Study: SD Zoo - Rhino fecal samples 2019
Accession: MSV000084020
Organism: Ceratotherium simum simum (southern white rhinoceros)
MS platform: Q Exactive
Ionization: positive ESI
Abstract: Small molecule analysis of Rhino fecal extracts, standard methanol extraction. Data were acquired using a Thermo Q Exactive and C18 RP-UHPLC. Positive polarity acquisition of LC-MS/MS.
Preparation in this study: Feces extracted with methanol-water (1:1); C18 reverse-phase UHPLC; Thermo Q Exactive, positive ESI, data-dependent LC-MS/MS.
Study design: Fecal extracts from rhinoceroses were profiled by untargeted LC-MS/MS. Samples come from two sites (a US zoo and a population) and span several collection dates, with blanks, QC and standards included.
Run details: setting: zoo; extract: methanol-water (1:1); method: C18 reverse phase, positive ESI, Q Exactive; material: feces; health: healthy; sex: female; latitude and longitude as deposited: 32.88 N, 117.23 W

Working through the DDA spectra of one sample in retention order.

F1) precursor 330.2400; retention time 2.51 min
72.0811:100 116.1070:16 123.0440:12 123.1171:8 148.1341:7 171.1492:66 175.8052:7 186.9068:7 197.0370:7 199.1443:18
Ion C16H32N3O4+, likely [M+H]+ of C16H31N3O4; structure open. Confidence 0.96.
Peak formulas, by exact mass: 72.0811 C4H10N+; 116.1070 C6H14NO+; 123.0440 C7H7O2+; 123.1171 C9H15+; 148.1341 C7H18NO2+; 171.1492 C9H19N2O+; 199.1443 C10H19N2O2+

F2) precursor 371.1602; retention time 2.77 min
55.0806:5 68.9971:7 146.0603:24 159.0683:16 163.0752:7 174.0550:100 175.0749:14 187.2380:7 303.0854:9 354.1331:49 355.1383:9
The ion is C20H23N2O5+. Confidence 0.90.
Peak formulas, by exact mass: 68.9971 C3HO2+; 146.0603 C9H8NO+; 159.0683 C10H9NO+•; 163.0752 C10H11O2+; 174.0550 C10H8NO2+; 175.0749 C11H11O2+; 354.1331 C20H20NO5+ (NH3 lost)

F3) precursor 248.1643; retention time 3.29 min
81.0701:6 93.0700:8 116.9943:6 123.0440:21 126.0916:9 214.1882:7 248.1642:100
The ion is C15H22NO2+. Confidence 0.97.
Peak formulas, by exact mass: 81.0701 C6H9+; 93.0700 C7H9+; 123.0440 C7H7O2+; 126.0916 C7H12NO+; 248.1642 C15H22NO2+ (precursor)
Possible structures for C15H21NO2 [M+H]+ (probability): CCCN1CCCC2c3cc(O)ccc3OCC21, p=0.30; not listed, p=0.70

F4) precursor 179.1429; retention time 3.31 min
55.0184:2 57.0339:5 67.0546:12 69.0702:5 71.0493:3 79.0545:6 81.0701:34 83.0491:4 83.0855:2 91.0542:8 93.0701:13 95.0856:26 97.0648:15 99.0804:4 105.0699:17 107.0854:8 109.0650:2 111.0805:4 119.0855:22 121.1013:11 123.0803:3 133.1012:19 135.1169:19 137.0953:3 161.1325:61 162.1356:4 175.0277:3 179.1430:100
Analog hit: 12-Hydroxy lauric acid | O=C(O)CCCCCCCCCCCO | [M+H-2H2O]+ | delta -2.0157 | -H2. Ion formula C12H19O+. The scaffold is a hypothesis.
Peak formulas, by exact mass: 55.0184 C3H3O+; 57.0339 C3H5O+; 67.0546 C5H7+; 69.0702 C5H9+; 71.0493 C4H7O+; 79.0545 C6H7+; 81.0701 C6H9+ (C6H10O lost); 83.0491 C5H7O+ (C7H12 lost); 83.0855 C6H11+ (C6H8O lost); 91.0542 C7H7+ (C5H12O lost); 93.0701 C7H9+ (C5H10O lost); 95.0856 C7H11+ (C5H8O lost); 97.0648 C6H9O+ (C6H10 lost); 99.0804 C6H11O+ (C6H8 lost); 105.0699 C8H9+ (C4H10O lost); 107.0854 C8H11+ (C4H8O lost); 109.0650 C7H9O+ (C5H10 lost); 111.0805 C7H11O+ (C5H8 lost); 119.0855 C9H11+ (C3H8O lost); 121.1013 C9H13+ (C3H6O lost); 123.0803 C8H11O+ (C4H8 lost); 133.1012 C10H13+ (C2H6O lost); 135.1169 C10H15+ (C2H4O lost); 137.0953 C9H13O+ (C3H6 lost); 161.1325 C12H17+ (H2O lost); 179.1430 C12H19O+ (precursor)

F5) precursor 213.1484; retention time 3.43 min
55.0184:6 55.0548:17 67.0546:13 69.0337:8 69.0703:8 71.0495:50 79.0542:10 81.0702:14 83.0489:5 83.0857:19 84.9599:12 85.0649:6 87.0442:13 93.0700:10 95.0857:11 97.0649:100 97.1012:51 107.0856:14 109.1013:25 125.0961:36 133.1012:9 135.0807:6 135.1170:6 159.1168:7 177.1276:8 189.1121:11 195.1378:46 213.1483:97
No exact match. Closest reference: 12-Hydroxy lauric acid, O=C(O)CCCCCCCCCCCO ([M+H-H2O]+ 199.1693), shifted by +13.9793 (+O -H2). Ion formula C12H21O3+. The formula is firmer than the structure.
Peak formulas, by exact mass: 55.0184 C3H3O+; 55.0548 C4H7+; 67.0546 C5H7+; 69.0337 C4H5O+; 69.0703 C5H9+; 71.0495 C4H7O+; 79.0542 C6H7+; 81.0702 C6H9+; 83.0489 C5H7O+; 83.0857 C6H11+; 85.0649 C5H9O+; 87.0442 C4H7O2+; 93.0700 C7H9+; 95.0857 C7H11+; 97.0649 C6H9O+; 97.1012 C7H13+; 107.0856 C8H11+; 109.1013 C8H13+; 125.0961 C8H13O+ (C4H8O2 lost); 135.0807 C9H11O+ (C3H10O2 lost); 135.1170 C10H15+ (C2H6O3 lost); 177.1276 C12H17O+ (2 H2O lost); 195.1378 C12H19O2+ (H2O lost); 213.1483 C12H21O3+ (precursor)

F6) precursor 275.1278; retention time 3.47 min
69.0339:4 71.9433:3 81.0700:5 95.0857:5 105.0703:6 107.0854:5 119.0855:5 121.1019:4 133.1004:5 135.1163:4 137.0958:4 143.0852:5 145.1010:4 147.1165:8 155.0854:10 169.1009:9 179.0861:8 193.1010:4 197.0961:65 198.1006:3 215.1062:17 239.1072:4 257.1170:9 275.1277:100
The ion is C16H19O4+. Confidence 0.98.
Peak formulas, by exact mass: 69.0339 C4H5O+; 81.0700 C6H9+; 95.0857 C7H11+; 105.0703 C8H9+; 107.0854 C8H11+; 119.0855 C9H11+; 121.1019 C9H13+; 133.1004 C10H13+; 135.1163 C10H15+; 137.0958 C9H13O+; 143.0852 C11H11+; 145.1010 C11H13+; 147.1165 C11H15+; 155.0854 C12H11+; 169.1009 C13H13+; 179.0861 C14H11+ (C2H8O4 lost); 193.1010 C15H13+ (CH6O4 lost); 197.0961 C14H13O+ (C2H6O3 lost); 215.1062 C14H15O2+ (C2H4O2 lost); 239.1072 C16H15O2+ (2 H2O lost); 257.1170 C16H17O3+ (H2O lost); 275.1277 C16H19O4+ (precursor)

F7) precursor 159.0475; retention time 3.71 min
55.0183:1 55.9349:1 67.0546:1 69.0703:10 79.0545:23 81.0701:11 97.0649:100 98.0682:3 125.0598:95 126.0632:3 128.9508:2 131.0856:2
Ion C7H11O2S+, likely [M+H]+ of C7H10O2S; structure open. Confidence 0.99.
Peak formulas, by exact mass: 69.0703 C5H9+ (C2H2O2S lost); 79.0545 C6H7+ (CH4O2S lost); 81.0701 C6H9+ (CH2O2S lost); 97.0649 C6H9O+ (CH2OS lost); 125.0598 C7H9O2+ (H2S lost)
Possible structures for C7H10O2S [M+H]+ (probability): O=C1CCCC(C(=O)S)C1 (in silico), p=0.07; 2-methyl-5-sulfanylcyclohexane-1,4-dione, CC1CC(=O)C(S)CC1=O, p=0.05; 2,4-dimethyl-3-oxopent-4-enethioic S-acid, C=C(C)C(=O)C(C)C(=O)S, p=0.03; not listed, p=0.85

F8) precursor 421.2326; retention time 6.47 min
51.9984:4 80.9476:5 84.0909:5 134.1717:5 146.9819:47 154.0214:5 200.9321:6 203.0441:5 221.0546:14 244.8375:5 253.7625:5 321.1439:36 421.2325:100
[M+Na]+ of C18H39O7P: Tri(butoxyethyl)phosphate, CCCCOCCOP(=O)(OCCOCCCC)OCCOCCCC, or an isomer much like it. Class: Organic phosphoric acids and derivatives. Confidence 0.92.
Peak formulas, by exact mass: 146.9819 C2H5NaO4P+; 203.0441 C6H13NaO4P+; 221.0546 C6H15NaO5P+; 321.1439 C12H27NaO6P+; 421.2325 C18H39NaO7P+ (precursor)
Possible structures for C18H39O7P [M+Na]+ (probability): Tri(butoxyethyl)phosphate, CCCCOCCOP(=O)(OCCOCCCC)OCCOCCCC, p=0.48; not listed, p=0.52
